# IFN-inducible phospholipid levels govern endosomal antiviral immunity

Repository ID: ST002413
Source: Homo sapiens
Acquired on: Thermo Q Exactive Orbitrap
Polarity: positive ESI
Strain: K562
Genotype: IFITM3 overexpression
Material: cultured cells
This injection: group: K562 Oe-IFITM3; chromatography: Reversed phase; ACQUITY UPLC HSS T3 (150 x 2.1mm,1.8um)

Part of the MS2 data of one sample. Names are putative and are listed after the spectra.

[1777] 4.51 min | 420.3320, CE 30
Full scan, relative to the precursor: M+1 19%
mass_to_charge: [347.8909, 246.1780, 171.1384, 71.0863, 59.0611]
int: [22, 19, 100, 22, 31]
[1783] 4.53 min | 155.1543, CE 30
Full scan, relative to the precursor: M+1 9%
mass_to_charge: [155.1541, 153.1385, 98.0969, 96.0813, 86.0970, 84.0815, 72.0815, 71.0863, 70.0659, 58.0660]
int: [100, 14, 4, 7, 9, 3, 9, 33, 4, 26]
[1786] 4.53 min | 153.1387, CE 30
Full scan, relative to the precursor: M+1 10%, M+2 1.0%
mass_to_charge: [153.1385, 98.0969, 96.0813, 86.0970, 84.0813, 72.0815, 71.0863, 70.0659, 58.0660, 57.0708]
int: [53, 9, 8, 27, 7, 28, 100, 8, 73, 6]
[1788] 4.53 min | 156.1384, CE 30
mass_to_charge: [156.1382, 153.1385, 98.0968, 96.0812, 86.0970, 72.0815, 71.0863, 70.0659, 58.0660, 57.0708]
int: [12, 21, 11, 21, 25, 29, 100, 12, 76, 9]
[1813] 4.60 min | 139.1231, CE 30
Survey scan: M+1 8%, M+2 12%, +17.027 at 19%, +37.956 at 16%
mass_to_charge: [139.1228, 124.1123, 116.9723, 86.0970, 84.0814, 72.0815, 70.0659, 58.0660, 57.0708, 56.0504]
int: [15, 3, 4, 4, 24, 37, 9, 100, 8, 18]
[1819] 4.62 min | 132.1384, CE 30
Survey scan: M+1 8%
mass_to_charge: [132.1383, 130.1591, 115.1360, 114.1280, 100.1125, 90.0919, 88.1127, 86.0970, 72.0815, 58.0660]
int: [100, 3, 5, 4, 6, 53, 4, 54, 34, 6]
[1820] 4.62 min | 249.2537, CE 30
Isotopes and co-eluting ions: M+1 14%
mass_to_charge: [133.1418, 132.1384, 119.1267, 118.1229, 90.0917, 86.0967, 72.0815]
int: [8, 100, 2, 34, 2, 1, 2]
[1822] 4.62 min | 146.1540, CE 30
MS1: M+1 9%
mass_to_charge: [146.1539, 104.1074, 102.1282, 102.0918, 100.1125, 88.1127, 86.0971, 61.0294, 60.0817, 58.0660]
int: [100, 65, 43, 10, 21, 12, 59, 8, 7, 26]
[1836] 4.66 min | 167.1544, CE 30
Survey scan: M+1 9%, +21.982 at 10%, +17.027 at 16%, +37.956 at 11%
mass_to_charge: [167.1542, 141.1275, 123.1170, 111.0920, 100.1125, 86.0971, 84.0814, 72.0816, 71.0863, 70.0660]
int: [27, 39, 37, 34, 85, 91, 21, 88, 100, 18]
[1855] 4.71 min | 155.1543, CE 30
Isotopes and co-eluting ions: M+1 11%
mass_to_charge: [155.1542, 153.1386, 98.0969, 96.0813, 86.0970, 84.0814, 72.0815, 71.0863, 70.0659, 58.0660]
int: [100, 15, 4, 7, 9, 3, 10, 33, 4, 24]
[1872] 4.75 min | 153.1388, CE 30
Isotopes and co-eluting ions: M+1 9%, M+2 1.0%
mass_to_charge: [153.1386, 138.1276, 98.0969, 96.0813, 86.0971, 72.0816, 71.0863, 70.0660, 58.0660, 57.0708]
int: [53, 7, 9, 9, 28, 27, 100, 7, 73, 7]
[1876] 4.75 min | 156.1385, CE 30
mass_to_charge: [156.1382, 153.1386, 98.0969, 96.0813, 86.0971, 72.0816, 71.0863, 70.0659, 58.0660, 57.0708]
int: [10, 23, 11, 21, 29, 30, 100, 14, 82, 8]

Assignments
1777 (420.3320): Composition C22H46NO6+; not identified further.
Ranked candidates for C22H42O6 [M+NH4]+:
  Triethylene glycol bis(2-ethylhexanoate), CCCCC(CC)C(=O)OCCOCCOCCOC(=O)C(CC)CCCC, p=15%
  not listed, p=85%
Annotated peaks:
  71.0863 = C5H11+
  171.1384 = C10H19O2+
1783 (155.1543): Composition C9H19N2+; not identified further.
Annotated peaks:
  58.0660 = C3H8N+
  70.0659 = C4H8N+
  71.0863 = C5H11+
  72.0815 = C4H10N+
  84.0815 = C5H10N+
  86.0970 = C5H12N+
  96.0813 = C6H10N+
  98.0969 = C6H12N+
  155.1541 = precursor
1786 (153.1387): Composition C9H17N2+; not identified further.
Annotated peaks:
  57.0708 = C4H9+
  58.0660 = C3H8N+
  70.0659 = C4H8N+
  71.0863 = C5H11+
  72.0815 = C4H10N+
  84.0813 = C5H10N+
  86.0970 = C5H12N+
  96.0813 = C6H10N+
  98.0969 = C6H12N+
  153.1385 = precursor
1788 (156.1384): C9H18NO+; most likely C9H17NO as [M+H]+. No structure assigned.
Annotated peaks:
  57.0708 = C4H9+
  58.0660 = C3H8N+
  70.0659 = C4H8N+
  71.0863 = C5H11+
  72.0815 = C4H10N+
  86.0970 = C5H12N+
  96.0812 = C6H10N+
  98.0968 = C6H12N+
  156.1382 = precursor
1813 (139.1231): Composition C8H15N2+; not identified further.
Annotated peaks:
  56.0504 = C3H6N+
  57.0708 = C4H9+
  58.0660 = C3H8N+
  70.0659 = C4H8N+
  72.0815 = C4H10N+
  84.0814 = C5H10N+
  86.0970 = C5H12N+
  139.1228 = precursor
1819 (132.1384): Composition C7H18NO+; not identified further. Class: Organonitrogen compounds.
Annotated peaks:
  58.0660 = C3H8N+
  72.0815 = C4H10N+
  86.0970 = C5H12N+
  88.1127 = C5H14N+
  90.0919 = C4H12NO+
  100.1125 = C6H14N+
  114.1280 = C7H16N+
  132.1383 = precursor
1820 (249.2537): Unassigned.
1822 (146.1540): Composition C8H20NO+; not identified further. Class: Organonitrogen compounds.
Annotated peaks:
  58.0660 = C3H8N+
  60.0817 = C3H10N+
  86.0971 = C5H12N+
  88.1127 = C5H14N+
  100.1125 = C6H14N+
  102.0918 = C5H12NO+
  102.1282 = C6H16N+
  104.1074 = C5H14NO+
  146.1539 = precursor
1836 (167.1544): Composition C10H19N2+; not identified further.
Annotated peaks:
  70.0660 = C4H8N+
  71.0863 = C5H11+
  72.0816 = C4H10N+
  84.0814 = C5H10N+
  86.0971 = C5H12N+
  100.1125 = C6H14N+
  111.0920 = C6H11N2+
  123.1170 = C9H15+
  167.1542 = precursor
1855 (155.1543): Composition C9H19N2+; not identified further.
Annotated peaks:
  58.0660 = C3H8N+
  70.0659 = C4H8N+
  71.0863 = C5H11+
  72.0815 = C4H10N+
  84.0814 = C5H10N+
  86.0970 = C5H12N+
  96.0813 = C6H10N+
  98.0969 = C6H12N+
  155.1542 = precursor
1872 (153.1388): Composition C9H17N2+; not identified further.
Annotated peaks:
  57.0708 = C4H9+
  58.0660 = C3H8N+
  70.0660 = C4H8N+
  71.0863 = C5H11+
  72.0816 = C4H10N+
  86.0971 = C5H12N+
  96.0813 = C6H10N+
  98.0969 = C6H12N+
  153.1386 = precursor
1876 (156.1385): C9H18NO+; most likely C9H17NO as [M+H]+. No structure assigned.
Annotated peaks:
  57.0708 = C4H9+
  58.0660 = C3H8N+
  70.0659 = C4H8N+
  71.0863 = C5H11+
  72.0816 = C4H10N+
  86.0971 = C5H12N+
  96.0813 = C6H10N+
  98.0969 = C6H12N+
  156.1382 = precursor
